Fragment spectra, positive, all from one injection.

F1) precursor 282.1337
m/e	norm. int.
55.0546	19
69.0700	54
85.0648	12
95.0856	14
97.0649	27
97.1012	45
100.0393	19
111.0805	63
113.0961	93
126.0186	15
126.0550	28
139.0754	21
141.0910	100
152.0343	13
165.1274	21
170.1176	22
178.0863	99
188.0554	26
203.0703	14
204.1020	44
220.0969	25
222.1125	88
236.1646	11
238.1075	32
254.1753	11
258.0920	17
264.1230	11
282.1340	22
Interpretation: Ion C14H20NO5+, likely [M+H]+ of C14H19NO5; structure open. Retention 3.1 min.
Annotated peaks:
- 282.1340 = C14H20NO5+ precursor
- 264.1230 = C14H18NO4+ (H2O lost)
- 238.1075 = C12H16NO4+ (C2H4O lost)
- 222.1125 = C12H16NO3+ (C2H4O2 lost)
- 220.0969 = C12H14NO3+ (C2H6O2 lost)
- 204.1020 = C12H14NO2+ (C2H6O3 lost)
- 203.0703 = C12H11O3+ (C2H9NO2 lost)
- 188.0554 = C7H10NO5+ (C7H10 lost)
- 178.0863 = C10H12NO2+ (C4H8O3 lost)
- 170.1176 = C9H16NO2+ (C5H4O3 lost)
- 165.1274 = C11H17O+ (C3H3NO4 lost)
- 152.0343 = C7H6NO3+ (C7H14O2 lost)
- 141.0910 = C8H13O2+ (C6H7NO3 lost)
- 139.0754 = C8H11O2+ (C6H9NO3 lost)
- 126.0550 = C6H8NO2+ (C8H12O3 lost)
- 126.0186 = C5H4NO3+ (C9H16O2 lost)
- 113.0961 = C7H13O+ (C7H7NO4 lost)
- 111.0805 = C7H11O+ (C7H9NO4 lost)
- 100.0393 = C4H6NO2+ (C10H14O3 lost)
- 97.1012 = C7H13+ (C7H7NO5 lost)
- 97.0649 = C6H9O+ (C8H11NO4 lost)
- 95.0856 = C7H11+ (C7H9NO5 lost)
- 85.0648 = C5H9O+ (C9H11NO4 lost)
- 69.0700 = C5H9+
- 55.0546 = C4H7+

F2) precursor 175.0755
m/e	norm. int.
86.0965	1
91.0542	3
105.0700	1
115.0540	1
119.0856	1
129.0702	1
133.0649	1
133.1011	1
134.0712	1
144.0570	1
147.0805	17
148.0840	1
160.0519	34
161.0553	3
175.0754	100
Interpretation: Composition C11H11O2+; not identified further. Retention 3.2 min.
Annotated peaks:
- 175.0754 = C11H11O2+ precursor
- 160.0519 = C10H8O2+•
- 147.0805 = C10H11O+ (CO lost)
- 91.0542 = C7H7+ (C4H4O2 lost)

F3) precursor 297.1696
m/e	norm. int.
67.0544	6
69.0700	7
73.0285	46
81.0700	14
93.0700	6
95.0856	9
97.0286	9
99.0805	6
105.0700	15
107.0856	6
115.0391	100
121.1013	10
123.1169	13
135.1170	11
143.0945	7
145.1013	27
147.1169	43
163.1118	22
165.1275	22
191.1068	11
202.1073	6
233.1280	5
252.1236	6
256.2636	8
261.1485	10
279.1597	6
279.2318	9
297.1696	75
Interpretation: Composition C16H25O5+; not identified further. Retention 3.2 min.
Annotated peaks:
- 297.1696 = C16H25O5+ precursor
- 279.1597 = C16H23O4+ (H2O lost)
- 261.1485 = C16H21O3+ (2 H2O lost)
- 191.1068 = C12H15O2+ (C4H10O3 lost)
- 165.1275 = C11H17O+ (C5H8O4 lost)
- 163.1118 = C11H15O+ (C5H10O4 lost)
- 147.1169 = C11H15+ (C5H10O5 lost)
- 145.1013 = C11H13+ (C5H12O5 lost)
- 135.1170 = C10H15+ (C6H10O5 lost)
- 123.1169 = C9H15+ (C7H10O5 lost)
- 115.0391 = C5H7O3+ (C11H18O2 lost)
- 107.0856 = C8H11+ (C8H14O5 lost)
- 105.0700 = C8H9+ (C8H16O5 lost)
- 99.0805 = C6H11O+ (C10H14O4 lost)
- 97.0286 = C5H5O2+
- 95.0856 = C7H11+
- 93.0700 = C7H9+
- 81.0700 = C6H9+
- 73.0285 = C3H5O2+
- 69.0700 = C5H9+
- 67.0544 = C5H7+

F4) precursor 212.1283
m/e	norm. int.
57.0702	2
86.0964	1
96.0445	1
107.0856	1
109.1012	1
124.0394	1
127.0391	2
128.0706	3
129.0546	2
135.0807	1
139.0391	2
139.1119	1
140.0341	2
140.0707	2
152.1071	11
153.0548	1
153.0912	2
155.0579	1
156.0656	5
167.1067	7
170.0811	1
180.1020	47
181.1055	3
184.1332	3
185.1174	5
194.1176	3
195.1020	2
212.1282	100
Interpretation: Composition C11H18NO3+; not identified further. Retention 3.2 min.
Annotated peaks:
- 212.1282 = C11H18NO3+ precursor
- 195.1020 = C11H15O3+ (NH3 lost)
- 194.1176 = C11H16NO2+ (H2O lost)
- 185.1174 = C10H17O3+ (HCN lost)
- 184.1332 = C10H18NO2+ (CO lost)
- 180.1020 = C10H14NO2+ (CH4O lost)
- 167.1067 = C10H15O2+ (CH3NO lost)
- 156.0656 = C7H10NO3+ (C4H8 lost)
- 152.1071 = C9H14NO+ (C2H4O2 lost)
- 140.0341 = C6H6NO3+ (C5H12 lost)
- 139.0391 = C7H7O3+ (C4H11N lost)
- 129.0546 = C6H9O3+ (C5H9N lost)
- 128.0706 = C6H10NO2+ (C5H8O lost)
- 127.0391 = C6H7O3+ (C5H11N lost)
- 57.0702 = C4H9+ (C7H9NO3 lost)

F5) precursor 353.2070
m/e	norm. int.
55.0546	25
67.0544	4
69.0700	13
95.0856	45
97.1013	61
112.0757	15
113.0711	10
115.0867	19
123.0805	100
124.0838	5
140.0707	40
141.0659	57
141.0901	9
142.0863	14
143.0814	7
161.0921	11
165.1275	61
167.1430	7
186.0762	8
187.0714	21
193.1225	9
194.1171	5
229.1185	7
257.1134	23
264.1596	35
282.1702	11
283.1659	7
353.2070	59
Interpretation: Composition C18H29N2O5+; not identified further. Retention 3.2 min.
Annotated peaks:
- 353.2070 = C18H29N2O5+ precursor
- 283.1659 = C14H23N2O4+ (C4H6O lost)
- 282.1702 = C15H24NO4+ (C3H5NO lost)
- 264.1596 = C15H22NO3+ (C3H7NO2 lost)
- 257.1134 = C11H17N2O5+ (C7H12 lost)
- 229.1185 = C10H17N2O4+ (C8H12O lost)
- 194.1171 = C11H16NO2+ (C7H13NO3 lost)
- 193.1225 = C12H17O2+ (C6H12N2O3 lost)
- 187.0714 = C7H11N2O4+ (C11H18O lost)
- 186.0762 = C8H12NO4+ (C10H17NO lost)
- 167.1430 = C11H19O+ (C7H10N2O4 lost)
- 165.1275 = C11H17O+ (C7H12N2O4 lost)
- 161.0921 = C6H13N2O3+ (C12H16O2 lost)
- 143.0814 = C6H11N2O2+
- 142.0863 = C7H12NO2+
- 141.0901 = C8H13O2+
- 141.0659 = C6H9N2O2+
- 140.0707 = C7H10NO2+
- 123.0805 = C8H11O+
- 115.0867 = C5H11N2O+
- 113.0711 = C5H9N2O+
- 112.0757 = C6H10NO+
- 97.1013 = C7H13+
- 95.0856 = C7H11+
- 69.0700 = C5H9+
- 67.0544 = C5H7+
- 55.0546 = C4H7+

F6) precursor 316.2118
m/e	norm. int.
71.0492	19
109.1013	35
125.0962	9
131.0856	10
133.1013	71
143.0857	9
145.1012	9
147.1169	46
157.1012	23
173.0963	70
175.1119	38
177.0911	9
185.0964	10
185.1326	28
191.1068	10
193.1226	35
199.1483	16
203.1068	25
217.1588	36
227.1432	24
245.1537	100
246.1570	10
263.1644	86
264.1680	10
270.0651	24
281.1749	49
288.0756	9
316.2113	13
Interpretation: Ion C16H30NO5+, likely [M+NH4]+ of C16H26O5; structure open. Retention 3.2 min.
Annotated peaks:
- 316.2113 = C16H30NO5+ precursor
- 281.1749 = C16H25O4+ (H2O + NH3 lost)
- 263.1644 = C16H23O3+ (2 H2O + NH3 lost)
- 245.1537 = C16H21O2+ (H9NO3 lost)
- 227.1432 = C16H19O+ (H11NO4 lost)
- 217.1588 = C15H21O+ (CH9NO4 lost)
- 203.1068 = C13H15O2+ (C3H15NO3 lost)
- 199.1483 = C15H19+ (CH11NO5 lost)
- 185.1326 = C14H17+ (C2H13NO5 lost)
- 185.0964 = C13H13O+ (C3H17NO4 lost)
- 173.0963 = C12H13O+ (C4H17NO4 lost)
- 157.1012 = C12H13+ (C4H17NO5 lost)
- 147.1169 = C11H15+ (C5H15NO5 lost)
- 145.1012 = C11H13+ (C5H17NO5 lost)
- 143.0857 = C11H11+ (C5H19NO5 lost)
- 133.1013 = C10H13+ (C6H17NO5 lost)
- 131.0856 = C10H11+ (C6H19NO5 lost)
- 125.0962 = C8H13O+ (C8H17NO4 lost)
- 109.1013 = C8H13+
- 71.0492 = C4H7O+

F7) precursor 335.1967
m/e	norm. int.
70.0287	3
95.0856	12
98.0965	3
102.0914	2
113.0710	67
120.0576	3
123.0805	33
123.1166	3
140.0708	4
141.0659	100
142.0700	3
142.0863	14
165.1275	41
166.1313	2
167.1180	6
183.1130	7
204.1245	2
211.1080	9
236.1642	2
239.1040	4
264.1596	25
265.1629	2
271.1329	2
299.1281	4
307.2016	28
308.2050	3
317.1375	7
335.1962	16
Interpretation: Composition C18H27N2O4+; not identified further. Retention 3.2 min.
Annotated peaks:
- 335.1962 = C18H27N2O4+ precursor
- 307.2016 = C17H27N2O3+ (CO lost)
- 264.1596 = C15H22NO3+ (C3H5NO lost)
- 211.1080 = C10H15N2O3+ (C8H12O lost)
- 183.1130 = C9H15N2O2+ (C9H12O2 lost)
- 167.1180 = C9H15N2O+ (C9H12O3 lost)
- 165.1275 = C11H17O+ (C7H10N2O3 lost)
- 142.0863 = C7H12NO2+ (C11H15NO2 lost)
- 141.0659 = C6H9N2O2+ (C12H18O2 lost)
- 140.0708 = C7H10NO2+ (C11H17NO2 lost)
- 123.0805 = C8H11O+
- 113.0710 = C5H9N2O+
- 95.0856 = C7H11+

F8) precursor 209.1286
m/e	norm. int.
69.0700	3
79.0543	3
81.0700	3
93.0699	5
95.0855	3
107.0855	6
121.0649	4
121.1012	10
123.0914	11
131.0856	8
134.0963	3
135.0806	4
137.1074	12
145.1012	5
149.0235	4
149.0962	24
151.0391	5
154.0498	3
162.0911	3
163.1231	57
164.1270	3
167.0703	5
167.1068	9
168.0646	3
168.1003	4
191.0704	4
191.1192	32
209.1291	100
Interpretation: Composition C11H17N2O2+; not identified further. Retention 3.2 min.
Annotated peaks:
- 209.1291 = C11H17N2O2+ precursor
- 167.1068 = C10H15O2+ (CH2N2 lost)
- 163.1231 = C10H15N2+ (CH2O2 lost)
- 162.0911 = C10H12NO+ (CH5NO lost)
- 149.0962 = C10H13O+ (CH4N2O lost)
- 137.1074 = C8H13N2+ (C3H4O2 lost)
- 135.0806 = C9H11O+ (C2H6N2O lost)
- 134.0963 = C9H12N+ (C2H5NO2 lost)
- 131.0856 = C10H11+ (CH6N2O2 lost)
- 123.0914 = C7H11N2+ (C4H6O2 lost)
- 121.0649 = C8H9O+ (C3H8N2O lost)
- 107.0855 = C8H11+ (C3H6N2O2 lost)
- 95.0855 = C7H11+ (C4H6N2O2 lost)
- 93.0699 = C7H9+ (C4H8N2O2 lost)
- 81.0700 = C6H9+ (C5H8N2O2 lost)
- 79.0543 = C6H7+ (C5H10N2O2 lost)
- 69.0700 = C5H9+ (C6H8N2O2 lost)

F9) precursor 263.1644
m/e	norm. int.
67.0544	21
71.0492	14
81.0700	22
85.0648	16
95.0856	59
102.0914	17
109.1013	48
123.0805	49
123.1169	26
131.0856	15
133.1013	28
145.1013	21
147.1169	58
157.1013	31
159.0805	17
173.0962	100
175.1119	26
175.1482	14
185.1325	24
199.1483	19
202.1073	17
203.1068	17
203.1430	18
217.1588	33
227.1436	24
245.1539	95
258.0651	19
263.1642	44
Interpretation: Composition C16H23O3+; not identified further. Co-elutes with F6, which gives this ion as a fragment: possibly formed in the source. Retention 3.2 min.
Annotated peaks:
- 263.1642 = C16H23O3+ precursor
- 245.1539 = C16H21O2+ (H2O lost)
- 227.1436 = C16H19O+ (2 H2O lost)
- 217.1588 = C15H21O+ (CH2O2 lost)
- 203.1430 = C14H19O+ (C2H4O2 lost)
- 203.1068 = C13H15O2+ (C3H8O lost)
- 199.1483 = C15H19+ (CH2O2 + H2O lost)
- 185.1325 = C14H17+ (C2H6O3 lost)
- 175.1482 = C13H19+ (C3H4O3 lost)
- 175.1119 = C12H15O+ (C4H8O2 lost)
- 173.0962 = C12H13O+ (C4H10O2 lost)
- 159.0805 = C11H11O+ (C5H12O2 lost)
- 157.1013 = C12H13+ (C4H10O3 lost)
- 147.1169 = C11H15+ (C5H8O3 lost)
- 145.1013 = C11H13+ (C5H10O3 lost)
- 133.1013 = C10H13+ (C6H10O3 lost)
- 131.0856 = C10H11+ (C6H12O3 lost)
- 123.1169 = C9H15+ (C7H8O3 lost)
- 123.0805 = C8H11O+ (C8H12O2 lost)
- 109.1013 = C8H13+ (C8H10O3 lost)
- 95.0856 = C7H11+ (C9H12O3 lost)
- 85.0648 = C5H9O+ (C11H14O2 lost)
- 81.0700 = C6H9+ (C10H14O3 lost)
- 71.0492 = C4H7O+ (C12H16O2 lost)
- 67.0544 = C5H7+ (C11H16O3 lost)

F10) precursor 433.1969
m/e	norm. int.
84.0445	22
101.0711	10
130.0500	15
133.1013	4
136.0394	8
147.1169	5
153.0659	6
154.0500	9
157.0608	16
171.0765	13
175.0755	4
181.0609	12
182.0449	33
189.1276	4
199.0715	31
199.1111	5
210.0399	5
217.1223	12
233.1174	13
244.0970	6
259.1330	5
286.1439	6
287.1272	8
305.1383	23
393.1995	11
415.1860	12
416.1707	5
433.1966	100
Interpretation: Ion C22H29N2O7+, likely [M+H]+ of C22H28N2O7; structure open. Retention 3.2 min.
Annotated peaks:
- 433.1966 = C22H29N2O7+ precursor
- 416.1707 = C22H26NO7+ (NH3 lost)
- 415.1860 = C22H27N2O6+ (H2O lost)
- 305.1383 = C17H21O5+ (C5H8N2O2 lost)
- 287.1272 = C17H19O4+ (C5H10N2O3 lost)
- 286.1439 = C17H20NO3+ (C5H9NO4 lost)
- 259.1330 = C16H19O3+ (C6H10N2O4 lost)
- 244.0970 = C14H14NO3+ (C8H15NO4 lost)
- 233.1174 = C14H17O3+
- 217.1223 = C14H17O2+
- 210.0399 = C9H8NO5+
- 199.1111 = C14H15O+
- 199.0715 = C8H11N2O4+
- 189.1276 = C13H17O+
- 182.0449 = C8H8NO4+
- 181.0609 = C8H9N2O3+
- 175.0755 = C11H11O2+
- 171.0765 = C7H11N2O3+
- 157.0608 = C6H9N2O3+
- 154.0500 = C7H8NO3+
- 153.0659 = C7H9N2O2+
- 147.1169 = C11H15+
- 136.0394 = C7H6NO2+
- 133.1013 = C10H13+
- 130.0500 = C5H8NO3+
- 101.0711 = C4H9N2O+
- 84.0445 = C4H6NO+

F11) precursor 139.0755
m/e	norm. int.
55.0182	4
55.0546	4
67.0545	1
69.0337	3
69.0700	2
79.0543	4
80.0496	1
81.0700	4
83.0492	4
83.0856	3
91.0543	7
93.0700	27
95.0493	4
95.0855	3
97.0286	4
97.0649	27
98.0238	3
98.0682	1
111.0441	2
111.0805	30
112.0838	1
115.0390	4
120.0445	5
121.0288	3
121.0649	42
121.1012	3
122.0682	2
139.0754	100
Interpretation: Composition C8H11O2+; not identified further. Retention 3.2 min.
Annotated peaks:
- 139.0754 = C8H11O2+ precursor
- 121.0649 = C8H9O+ (H2O lost)
- 111.0805 = C7H11O+ (CO lost)
- 111.0441 = C6H7O2+ (C2H4 lost)
- 97.0649 = C6H9O+ (C2H2O lost)
- 97.0286 = C5H5O2+ (C3H6 lost)
- 95.0855 = C7H11+ (CO2 lost)
- 95.0493 = C6H7O+ (C2H4O lost)
- 93.0700 = C7H9+ (CH2O2 lost)
- 91.0543 = C7H7+ (CH4O2 lost)
- 83.0856 = C6H11+ (C2O2 lost)
- 83.0492 = C5H7O+ (C3H4O lost)
- 81.0700 = C6H9+ (C2H2O2 lost)
- 79.0543 = C6H7+ (C2H4O2 lost)
- 69.0337 = C4H5O+ (C4H6O lost)
- 55.0546 = C4H7+ (C4H4O2 lost)
- 55.0182 = C3H3O+ (C5H8O lost)

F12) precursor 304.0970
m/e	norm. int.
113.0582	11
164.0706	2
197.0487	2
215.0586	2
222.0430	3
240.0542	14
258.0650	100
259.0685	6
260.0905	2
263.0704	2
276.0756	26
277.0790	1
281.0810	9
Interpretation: No confident match or formula. Retention 3.2 min.

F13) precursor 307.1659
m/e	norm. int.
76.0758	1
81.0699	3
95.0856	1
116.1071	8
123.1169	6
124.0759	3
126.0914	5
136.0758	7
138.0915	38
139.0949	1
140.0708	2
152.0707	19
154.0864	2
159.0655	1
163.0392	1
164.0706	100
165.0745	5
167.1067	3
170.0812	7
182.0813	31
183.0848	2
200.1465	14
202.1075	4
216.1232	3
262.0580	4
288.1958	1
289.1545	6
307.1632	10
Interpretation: Composition C16H23N2O4+; not identified further. Retention 3.2 min.
Annotated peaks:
- 307.1632 = C16H23N2O4+ precursor
- 289.1545 = C16H21N2O3+ (H2O lost)
- 182.0813 = C9H12NO3+ (C7H11NO lost)
- 170.0812 = C8H12NO3+ (C8H11NO lost)
- 164.0706 = C9H10NO2+ (C7H13NO2 lost)
- 152.0707 = C8H10NO2+ (C8H13NO2 lost)
- 138.0915 = C8H12NO+ (C8H11NO3 lost)
- 136.0758 = C8H10NO+ (C8H13NO3 lost)
- 126.0914 = C7H12NO+ (C9H11NO3 lost)
- 123.1169 = C9H15+ (C7H8N2O4 lost)
- 116.1071 = C6H14NO+ (C10H9NO3 lost)

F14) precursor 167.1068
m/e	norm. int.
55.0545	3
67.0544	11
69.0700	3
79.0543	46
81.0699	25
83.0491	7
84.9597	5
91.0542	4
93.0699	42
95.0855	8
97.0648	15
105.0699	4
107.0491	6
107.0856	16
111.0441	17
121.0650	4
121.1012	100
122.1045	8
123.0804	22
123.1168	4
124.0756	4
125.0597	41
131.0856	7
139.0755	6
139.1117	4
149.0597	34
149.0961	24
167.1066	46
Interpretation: Composition C10H15O2+; not identified further. Retention 3.3 min.
Annotated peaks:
- 167.1066 = C10H15O2+ precursor
- 149.0961 = C10H13O+ (H2O lost)
- 139.1117 = C9H15O+ (CO lost)
- 139.0755 = C8H11O2+ (C2H4 lost)
- 131.0856 = C10H11+ (2 H2O lost)
- 125.0597 = C7H9O2+ (C3H6 lost)
- 123.1168 = C9H15+ (CO2 lost)
- 123.0804 = C8H11O+ (C2H4O lost)
- 121.0650 = C8H9O+ (C2H6O lost)
- 111.0441 = C6H7O2+ (C4H8 lost)
- 107.0856 = C8H11+ (C2H4O2 lost)
- 107.0491 = C7H7O+ (C3H8O lost)
- 97.0648 = C6H9O+ (C4H6O lost)
- 95.0855 = C7H11+ (C3H4O2 lost)
- 93.0699 = C7H9+ (C3H6O2 lost)
- 83.0491 = C5H7O+ (C5H8O lost)
- 81.0699 = C6H9+ (C4H6O2 lost)
- 79.0543 = C6H7+ (C4H8O2 lost)
- 67.0544 = C5H7+ (C5H8O2 lost)

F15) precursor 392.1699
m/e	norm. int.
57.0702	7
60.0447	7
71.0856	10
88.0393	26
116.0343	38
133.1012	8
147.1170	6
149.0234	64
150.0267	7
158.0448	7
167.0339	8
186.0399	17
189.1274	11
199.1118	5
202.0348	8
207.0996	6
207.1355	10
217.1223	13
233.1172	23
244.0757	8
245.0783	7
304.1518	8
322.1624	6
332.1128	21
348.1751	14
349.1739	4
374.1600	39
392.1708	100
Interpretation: Ion C20H26NO7+, likely [M+H]+ of C20H25NO7; structure open. Retention 3.3 min.
Annotated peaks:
- 392.1708 = C20H26NO7+ precursor
- 374.1600 = C20H24NO6+ (H2O lost)
- 332.1128 = C17H18NO6+ (C3H8O lost)
- 244.0757 = C17H10NO+ (C3H16O6 lost)
- 233.1172 = C14H17O3+ (C6H9NO4 lost)
- 217.1223 = C14H17O2+ (C6H9NO5 lost)
- 202.0348 = C7H8NO6+ (C13H18O lost)
- 199.1118 = C14H15O+ (C6H11NO6 lost)
- 189.1274 = C13H17O+
- 186.0399 = C7H8NO5+
- 167.0339 = C8H7O4+
- 158.0448 = C6H8NO4+
- 149.0234 = C8H5O3+
- 147.1170 = C11H15+
- 133.1012 = C10H13+
- 116.0343 = C4H6NO3+
- 88.0393 = C3H6NO2+
- 71.0856 = C5H11+
- 60.0447 = C2H6NO+
- 57.0702 = C4H9+

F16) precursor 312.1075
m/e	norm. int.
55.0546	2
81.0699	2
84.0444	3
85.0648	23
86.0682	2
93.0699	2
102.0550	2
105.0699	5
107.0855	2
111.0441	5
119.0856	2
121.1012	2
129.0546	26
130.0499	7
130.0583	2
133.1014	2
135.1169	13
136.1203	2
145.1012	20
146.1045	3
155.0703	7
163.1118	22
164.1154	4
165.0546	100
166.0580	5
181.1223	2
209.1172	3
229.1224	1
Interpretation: Composition C14H18NO7+; not identified further. Retention 3.3 min.
Annotated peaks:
- 165.0546 = C9H9O3+ (C5H9NO4 lost)
- 163.1118 = C11H15O+ (C3H3NO6 lost)
- 155.0703 = C8H11O3+ (C6H7NO4 lost)
- 145.1012 = C11H13+ (C3H5NO7 lost)
- 135.1169 = C10H15+ (C4H3NO7 lost)
- 130.0499 = C5H8NO3+ (C9H10O4 lost)
- 129.0546 = C6H9O3+ (C8H9NO4 lost)
- 111.0441 = C6H7O2+
- 105.0699 = C8H9+
- 85.0648 = C5H9O+

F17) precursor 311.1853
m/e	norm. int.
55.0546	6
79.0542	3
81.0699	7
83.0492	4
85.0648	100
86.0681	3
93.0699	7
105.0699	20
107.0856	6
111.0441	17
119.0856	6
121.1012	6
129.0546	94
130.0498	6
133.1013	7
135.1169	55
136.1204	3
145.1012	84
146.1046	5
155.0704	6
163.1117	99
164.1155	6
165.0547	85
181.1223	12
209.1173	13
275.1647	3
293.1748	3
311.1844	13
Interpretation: Ion formula probably C17H27O5+. Retention 3.3 min.
Annotated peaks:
- 311.1844 = C17H27O5+ precursor
- 209.1173 = C12H17O3+ (C5H10O2 lost)
- 181.1223 = C11H17O2+ (C6H10O3 lost)
- 165.0547 = C9H9O3+ (C8H18O2 lost)
- 163.1117 = C11H15O+ (C6H12O4 lost)
- 155.0704 = C8H11O3+ (C9H16O2 lost)
- 145.1012 = C11H13+ (C6H14O5 lost)
- 135.1169 = C10H15+ (C7H12O5 lost)
- 133.1013 = C10H13+ (C7H14O5 lost)
- 129.0546 = C6H9O3+ (C11H18O2 lost)
- 119.0856 = C9H11+ (C8H16O5 lost)
- 111.0441 = C6H7O2+
- 107.0856 = C8H11+
- 105.0699 = C8H9+
- 93.0699 = C7H9+
- 85.0648 = C5H9O+
- 81.0699 = C6H9+
- 55.0546 = C4H7+

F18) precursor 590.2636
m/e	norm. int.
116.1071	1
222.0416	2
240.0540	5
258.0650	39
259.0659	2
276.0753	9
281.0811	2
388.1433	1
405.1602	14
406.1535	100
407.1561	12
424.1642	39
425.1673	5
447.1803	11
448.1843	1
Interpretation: No confident match or formula. Retention 3.3 min.

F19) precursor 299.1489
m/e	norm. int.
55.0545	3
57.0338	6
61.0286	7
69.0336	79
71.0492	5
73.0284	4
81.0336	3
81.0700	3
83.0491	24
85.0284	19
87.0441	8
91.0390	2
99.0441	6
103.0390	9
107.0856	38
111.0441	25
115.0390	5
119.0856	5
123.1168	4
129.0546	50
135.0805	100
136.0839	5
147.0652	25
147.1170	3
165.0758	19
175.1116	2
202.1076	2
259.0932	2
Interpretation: Ion C15H23O6+, likely [M+H]+ of C15H22O6; structure open. Retention 3.3 min.
Chance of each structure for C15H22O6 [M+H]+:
- Cc1ccc(C2OCC(O)C(C(O)C(O)CO)O2)cc1C, p=14%
- Cc1ccc(C2OC(CO)C(O)C(C(O)CO)O2)cc1C, p=11%
- Cc1ccc(C2OCC(O)C(C(O)C(O)CO)O2)c(C)c1, p=5%
- something else, p=70%
Annotated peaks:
- 165.0758 = C6H13O5+ (C9H10O lost)
- 147.0652 = C6H11O4+ (C9H12O2 lost)
- 135.0805 = C9H11O+ (C6H12O5 lost)
- 129.0546 = C6H9O3+ (C9H14O3 lost)
- 119.0856 = C9H11+ (C6H12O6 lost)
- 115.0390 = C5H7O3+ (C10H16O3 lost)
- 111.0441 = C6H7O2+ (C9H16O4 lost)
- 107.0856 = C8H11+ (C7H12O6 lost)
- 103.0390 = C4H7O3+ (C11H16O3 lost)
- 99.0441 = C5H7O2+
- 87.0441 = C4H7O2+
- 85.0284 = C4H5O2+
- 83.0491 = C5H7O+
- 71.0492 = C4H7O+
- 69.0336 = C4H5O+
- 61.0286 = C2H5O2+
- 57.0338 = C3H5O+

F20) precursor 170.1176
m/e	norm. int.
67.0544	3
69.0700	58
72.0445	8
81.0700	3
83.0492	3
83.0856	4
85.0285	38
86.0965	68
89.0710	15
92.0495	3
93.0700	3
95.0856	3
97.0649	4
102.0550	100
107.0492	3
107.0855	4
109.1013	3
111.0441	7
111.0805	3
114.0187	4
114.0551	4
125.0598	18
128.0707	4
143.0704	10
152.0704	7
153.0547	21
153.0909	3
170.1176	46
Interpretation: Composition C9H16NO2+; not identified further. Retention 3.3 min.
Annotated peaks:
- 170.1176 = C9H16NO2+ precursor
- 125.0598 = C7H9O2+ (C2H7N lost)
- 111.0441 = C6H7O2+ (C3H9N lost)
- 102.0550 = C4H8NO2+ (C5H8 lost)
- 97.0649 = C6H9O+ (C3H7NO lost)
- 86.0965 = C5H12N+ (C4H4O2 lost)
- 85.0285 = C4H5O2+ (C5H11N lost)
- 83.0856 = C6H11+ (C3H5NO2 lost)
- 72.0445 = C3H6NO+ (C6H10O lost)
- 69.0700 = C5H9+ (C4H7NO2 lost)

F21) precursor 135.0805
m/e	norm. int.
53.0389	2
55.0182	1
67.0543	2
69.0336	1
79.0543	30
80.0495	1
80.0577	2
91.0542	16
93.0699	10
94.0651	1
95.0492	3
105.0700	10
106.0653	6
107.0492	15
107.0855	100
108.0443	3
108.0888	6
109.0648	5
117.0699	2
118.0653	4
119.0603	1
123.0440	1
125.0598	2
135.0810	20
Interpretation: Composition C9H11O+; not identified further. Retention 3.3 min.
Annotated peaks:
- 135.0810 = C9H11O+ precursor
- 109.0648 = C7H9O+ (C2H2 lost)
- 107.0855 = C8H11+ (CO lost)
- 107.0492 = C7H7O+ (C2H4 lost)
- 105.0700 = C8H9+ (CH2O lost)
- 93.0699 = C7H9+ (C2H2O lost)
- 91.0542 = C7H7+ (C2H4O lost)
- 79.0543 = C6H7+ (C3H4O lost)

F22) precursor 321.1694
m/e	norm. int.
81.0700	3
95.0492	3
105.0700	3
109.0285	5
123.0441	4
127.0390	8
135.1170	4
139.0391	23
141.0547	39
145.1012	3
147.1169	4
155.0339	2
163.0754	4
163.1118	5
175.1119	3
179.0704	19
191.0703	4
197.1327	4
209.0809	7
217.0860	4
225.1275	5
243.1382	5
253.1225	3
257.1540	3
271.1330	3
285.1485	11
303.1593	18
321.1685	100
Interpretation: Ion C18H25O5+, likely [M+H]+ of C18H24O5; structure open. Retention 3.3 min.
Chance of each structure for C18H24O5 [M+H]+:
- COc1cc(C2C(C)C=CC3C(O)CCCC32)oc(=O)c1CO (in silico), p=6%
- Tricycloalternarene L, CC(CCC(=O)O)C1=CCC2(C)OC3=C(CC12)C(=O)CCC3O, p=4%
- something else, p=90%
Annotated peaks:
- 321.1685 = C18H25O5+ precursor
- 303.1593 = C18H23O4+ (H2O lost)
- 285.1485 = C18H21O3+ (2 H2O lost)
- 271.1330 = C17H19O3+ (CH6O2 lost)
- 257.1540 = C17H21O2+ (CH2O2 + H2O lost)
- 253.1225 = C17H17O2+ (CH8O3 lost)
- 243.1382 = C16H19O2+ (C2H6O3 lost)
- 225.1275 = C16H17O+ (C2H8O4 lost)
- 217.0860 = C13H13O3+ (C5H12O2 lost)
- 209.0809 = C11H13O4+ (C7H12O lost)
- 197.1327 = C15H17+ (C3H8O5 lost)
- 191.0703 = C11H11O3+ (C7H14O2 lost)
- 179.0704 = C10H11O3+ (C8H14O2 lost)
- 175.1119 = C12H15O+ (C6H10O4 lost)
- 163.1118 = C11H15O+ (C7H10O4 lost)
- 163.0754 = C10H11O2+ (C8H14O3 lost)
- 155.0339 = C7H7O4+ (C11H18O lost)
- 147.1169 = C11H15+ (C7H10O5 lost)
- 145.1012 = C11H13+ (C7H12O5 lost)
- 141.0547 = C7H9O3+ (C11H16O2 lost)
- 139.0391 = C7H7O3+ (C11H18O2 lost)
- 135.1170 = C10H15+ (C8H10O5 lost)
- 127.0390 = C6H7O3+ (C12H18O2 lost)
- 123.0441 = C7H7O2+ (C11H18O3 lost)
- 109.0285 = C6H5O2+
- 105.0700 = C8H9+
- 95.0492 = C6H7O+
- 81.0700 = C6H9+

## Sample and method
Sample origin: Alternaria
Acquired on: Q Exactive
Sample: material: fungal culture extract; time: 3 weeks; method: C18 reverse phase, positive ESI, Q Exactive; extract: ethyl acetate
Dataset: Chemical and Genetic Fungal Diversity
